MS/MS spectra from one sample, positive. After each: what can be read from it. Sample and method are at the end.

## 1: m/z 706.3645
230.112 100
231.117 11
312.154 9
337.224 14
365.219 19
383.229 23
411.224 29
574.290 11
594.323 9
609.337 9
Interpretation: No confident match or formula. tR 5.9 min.

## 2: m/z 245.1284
98.060 21 C5H8NO+
103.054 8 C8H7+
120.080 93 C8H10N+
121.085 7
153.064 14
154.074 100 C7H10N2O2+•
155.077 6
172.112 17 C12H14N+ loss of C2H3NO2
217.134 14
245.128 17 precursor
Interpretation: Ion formula C14H17N2O2+; adduct and structure open. Class: Carboxylic acids and derivatives. (p = 1.00). tR 5.3 min.

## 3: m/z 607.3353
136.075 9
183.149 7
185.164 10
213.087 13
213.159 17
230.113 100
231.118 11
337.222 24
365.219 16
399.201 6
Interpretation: Not annotated. tR 5.0 min.

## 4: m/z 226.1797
95.085 77 C7H11+
105.069 29 C8H9+
107.085 100 C8H11+
109.100 42 C8H13+
121.103 25
131.086 64 C10H11+ loss of C3H13NO2
145.101 33 C11H13+ loss of C2H11NO2
147.115 23
149.132 34 C11H17+ loss of C2H7NO2
173.132 29 C13H17+ loss of 2 H2O + NH3
Interpretation: Ion formula C13H24NO2+; adduct and structure open. (p = 0.99). tR 10.3 min.

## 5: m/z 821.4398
169.134 47 C9H17N2O+
215.139 98 C10H19N2O3+
272.161 38
338.134 39
385.243 33
409.207 52
437.202 100
438.206 23
550.286 41
607.306 25 C28H43N6O9+
Interpretation: Likely formula C38H60N8O12 ([M+H]+, ion C38H61N8O12+). Class: Polypeptides. (p = 0.93). tR 5.5 min.
Structure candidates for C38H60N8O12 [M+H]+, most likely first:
- CC(C)CC(NC(=O)C(NC(=O)C1CCCN1C(=O)C(CCC(=O)O)NC(=O)C1CCC(=O)N1)C(C)C)C(=O)NCC(=O)N1CCCC1C(=O)NC(C(=O)O)C(C)C (in silico), p=0.20
- other, p=0.80

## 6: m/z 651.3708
147.075 19
152.060 3
212.127 4
227.105 10 C13H13N3O+•
244.128 100 C10H18N3O4+
245.132 19
309.180 27
310.177 2
312.156 3
408.252 3
Interpretation: Ion formula C31H51N6O9+; adduct and structure open. (p = 0.95). tR 6.9 min.

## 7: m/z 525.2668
130.050 4
147.076 29 C5H11N2O3+
186.123 2
226.120 3
227.103 12
229.154 3
244.129 100 C10H18N3O4+
245.131 11
Interpretation: Ion formula C23H37N6O8+; adduct and structure open. Class: Polypeptides. (p = 0.93). tR 4.7 min.

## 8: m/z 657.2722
148.060 4
157.097 22 C7H13N2O2+
167.081 5 C8H11N2O2+
185.091 42 C8H13N2O3+
235.093 39
236.095 5
314.134 12 C13H20N3O6+
332.145 100 C13H22N3O7+
333.146 16
339.120 4
Interpretation: Ion formula C27H41N6O13+; adduct and structure open. Class: Peptidomimetics. (p = 0.96). tR 5.4 min.

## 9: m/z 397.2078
141.065 12 C6H9N2O2+
155.083 10
169.060 19 C7H9N2O3+
183.075 13
183.149 63 C10H19N2O+
229.154 100 C11H21N2O3+
230.157 10
238.119 7
266.114 38
351.203 14 C17H27N4O4+ loss of CH2O2
Interpretation: Likely formula C18H28N4O6 ([M+H]+, ion C18H29N4O6+). Class: Polypeptides. (p = 0.93). tR 4.8 min.
Structure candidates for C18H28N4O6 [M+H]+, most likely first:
- CCC(C)C(NC(=O)C1CCCN1C(=O)CNC(=O)C1CCC(=O)N1)C(=O)O (in silico), p=0.18
- CC(C)CC(NC(=O)C1CCCN1C(=O)CNC(=O)C1CCC(=O)N1)C(=O)O (in silico), p=0.05
- other, p=0.77

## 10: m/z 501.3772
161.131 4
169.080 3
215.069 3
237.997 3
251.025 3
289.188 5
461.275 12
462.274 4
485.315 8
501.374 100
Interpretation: No confident match or formula. tR 10.1 min.

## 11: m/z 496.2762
116.070 7 C5H10NO2+
183.076 19 C8H11N2O3+
183.149 100 C10H19N2O+
184.152 12
211.144 11 C11H19N2O2+
238.119 15
266.114 92
267.116 11
351.203 73
352.206 13
Interpretation: Likely formula C23H37N5O7 ([M+H]+, ion C23H38N5O7+). Class: Polypeptides. (p = 0.99). tR 5.1 min.
Structure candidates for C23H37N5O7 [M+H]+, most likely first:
- CCC(C)C(NC(=O)C1CCCN1C(=O)CNC(=O)C1CCC(=O)N1)C(=O)NC(C(=O)O)C(C)C (in silico), p=0.15
- CC(C)CC(NC(=O)C1CCCN1C(=O)CNC(=O)C1CCC(=O)N1)C(=O)NC(C(=O)O)C(C)C (in silico), p=0.04
- other, p=0.81

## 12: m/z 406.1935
138.051 2
189.093 3
210.073 5 C8H13NNaO4+
237.119 8 C10H18N2NaO3+
284.025 3
294.142 2
307.126 100 C13H20N2NaO5+ loss of C5H9NO
308.131 15
309.126 2
406.194 70 precursor
Interpretation: Likely formula C18H29N3O6 ([M+Na]+, ion C18H29N3NaO6+). (p = 0.98). tR 6.4 min.

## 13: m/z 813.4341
183.149 25 C10H19N2O+
211.144 36 C11H19N2O2+
217.118 56 C9H17N2O4+
294.180 22 C15H24N3O3+
312.191 100
318.165 50
528.301 100
529.304 30
597.322 58
813.431 17 precursor
Interpretation: Likely formula C36H60N8O13 ([M+H]+, ion C36H61N8O13+). (p = 0.92). tR 4.6 min.

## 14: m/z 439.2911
110.072 3
116.070 8 C5H10NO2+
183.149 100 C10H19N2O+
184.152 7
211.144 66 C11H19N2O2+
212.148 9
229.154 80 C11H21N2O3+
230.156 9
324.227 5 C17H30N3O3+
326.206 6 C16H28N3O4+
Interpretation: Likely formula C22H38N4O5 ([M+H]+, ion C22H39N4O5+). Class: Polypeptides. (p = 0.99). tR 4.6 min.
Structure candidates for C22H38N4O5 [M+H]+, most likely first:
- CCC(C)C(N)C(=O)N1CCCC1C(=O)NC(CC(C)C)C(=O)N1CCCC1C(=O)O (in silico), p=0.07
- CC(C)CC(N)C(=O)N1CCCC1C(=O)NC(CC(C)C)C(=O)N1CCCC1C(=O)O (in silico), p=0.06
- CCC(C)C(NC(=O)C1CCCN1C(=O)C(N)CC(C)C)C(=O)N1CCCC1C(=O)O (in silico), p=0.04
- other, p=0.83

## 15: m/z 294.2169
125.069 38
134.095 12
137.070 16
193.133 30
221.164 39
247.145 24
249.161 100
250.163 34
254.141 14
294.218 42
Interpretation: Not annotated. tR 10.2 min.

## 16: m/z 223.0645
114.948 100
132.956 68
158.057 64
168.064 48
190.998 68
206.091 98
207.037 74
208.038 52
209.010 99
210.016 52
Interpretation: No annotation. tR 7.9 min.

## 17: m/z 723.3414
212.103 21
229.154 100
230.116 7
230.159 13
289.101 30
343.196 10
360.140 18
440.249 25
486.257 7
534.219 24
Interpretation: No confident match or formula. tR 6.0 min.

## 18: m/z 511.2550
130.065 6 C9H8N+
131.065 4
227.118 100 C14H15N2O+
228.119 16
229.153 9 C11H21N2O3+
255.112 79 C15H15N2O2+
256.114 17
275.096 2
283.108 13 C16H15N2O3+
284.111 3
Interpretation: Likely formula C27H34N4O6 ([M+H]+, ion C27H35N4O6+). (p = 0.94). tR 6.5 min.

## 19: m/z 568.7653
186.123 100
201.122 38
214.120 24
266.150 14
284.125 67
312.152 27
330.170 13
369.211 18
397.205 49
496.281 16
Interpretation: Unassigned. tR 7.0 min.

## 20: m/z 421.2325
105.065 6
120.964 6
141.088 5 C6H14NaO2+
146.982 61 C2H5NaO4P+
203.043 21
221.053 31
222.058 6
321.145 100
322.143 13
421.235 83 precursor
Interpretation: C18H39O7P, seen as [M+Na]+. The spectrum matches Tri(butoxyethyl)phosphate, CCCCOCCOP(=O)(OCCOCCCC)OCCOCCCC (MSI level 2). Stereochemistry is not determined. tR 8.5 min.

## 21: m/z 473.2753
120.081 6 C8H10N+
183.148 5 C10H19N2O+
217.133 36 C13H17N2O+
218.137 5
229.155 100 C11H21N2O3+
230.158 13
245.129 8
376.224 3
Interpretation: Ion formula C25H37N4O5+; adduct and structure open. Class: Polypeptides. (p = 1.00). tR 4.7 min.

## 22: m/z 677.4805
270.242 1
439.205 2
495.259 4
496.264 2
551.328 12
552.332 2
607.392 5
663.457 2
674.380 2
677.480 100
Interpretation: No confident match or formula. tR 9.8 min.

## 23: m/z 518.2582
140.068 3
227.065 3
263.135 6
287.101 4
306.106 52 C12H17N3NaO5+
307.105 8
373.183 19 C17H26N4NaO4+
419.190 100
420.195 11
518.258 78 precursor
Interpretation: Likely formula C23H37N5O7 ([M+Na]+, ion C23H37N5NaO7+). Class: Polypeptides. (p = 0.92). tR 5.1 min.
Structure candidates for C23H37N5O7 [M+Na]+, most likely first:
- CCC(C)C(NC(=O)C1CCCN1C(=O)CNC(=O)C1CCC(=O)N1)C(=O)NC(C(=O)O)C(C)C (in silico), p=0.15
- CC(C)CC(NC(=O)C1CCCN1C(=O)CNC(=O)C1CCC(=O)N1)C(=O)NC(C(=O)O)C(C)C (in silico), p=0.07
- other, p=0.78

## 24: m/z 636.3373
120.081 14 C8H10N+
211.145 13
233.128 100 C13H17N2O2+
233.164 17 C14H21N2O+
234.129 18
261.123 73 C14H17N2O3+
261.161 15
262.126 14
279.132 17 C14H19N2O4+
376.185 19 C19H26N3O5+
Interpretation: Likely formula C34H45N5O7 ([M+H]+, ion C34H46N5O7+). (p = 0.97). tR 4.8 min.
Structure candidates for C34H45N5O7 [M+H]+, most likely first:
- CCC(C)C(NC(=O)C(N)Cc1ccccc1)C(=O)N1CCCC1C(=O)NC(Cc1ccc(O)cc1)C(=O)N1CCCC1C(=O)O (in silico), p=0.07
- CC(C)CC(NC(=O)C(N)Cc1ccccc1)C(=O)N1CCCC1C(=O)NC(Cc1ccc(O)cc1)C(=O)N1CCCC1C(=O)O (in silico), p=0.05
- other, p=0.88

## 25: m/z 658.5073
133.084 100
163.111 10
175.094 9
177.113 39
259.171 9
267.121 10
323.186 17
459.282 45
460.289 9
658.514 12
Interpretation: No confident match or formula. tR 9.4 min.

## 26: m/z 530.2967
120.080 5 C8H10N+
127.086 22 C6H11N2O+
155.081 35 C7H11N2O2+
183.148 4
217.133 4
229.154 100 C11H21N2O3+
230.157 11
274.155 3
284.138 7 C16H18N3O2+
302.150 4 C16H20N3O3+
Interpretation: Likely formula C27H39N5O6 ([M+H]+, ion C27H40N5O6+). Class: Polypeptides. (p = 0.98). tR 4.8 min.
Structure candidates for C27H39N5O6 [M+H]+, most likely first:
- CCC(C)C(NC(=O)C1CCCN1C(=O)C(Cc1ccccc1)NC(=O)C1CCCN1C(=O)CN)C(=O)O, p=0.49
- CC(C)CC(NC(=O)C1CCCN1C(=O)C(Cc1ccccc1)NC(=O)C1CCCN1C(=O)CN)C(=O)O, p=0.21
- other, p=0.30

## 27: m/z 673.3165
130.050 12 C5H8NO3+
147.076 23 C5H11N2O3+
152.059 8
183.148 7
217.135 5 C10H18FN2O2+
227.104 13
229.157 9
244.129 100 C11H14N7+
245.129 14
267.133 30 C9H14FN9+•
Interpretation: C34H39F2N10O3+ fits the precursor and fragments; [M+H]+ of C34H38F2N10O3. Structure not assigned. tR 5.6 min.

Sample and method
Organism or sample type: Cutibacterium acnes
Mass spectrometer: maXis
Preparation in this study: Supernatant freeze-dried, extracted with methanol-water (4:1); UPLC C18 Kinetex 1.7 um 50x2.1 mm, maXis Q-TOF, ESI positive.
Run details: extract: methanol-water (4:1); medium: BHI broth, anaerobic; treatment: monoculture; strain: KPA171202; material: culture supernatant; time: day 11
Project: C.acnes and S.aureus BHI coculture
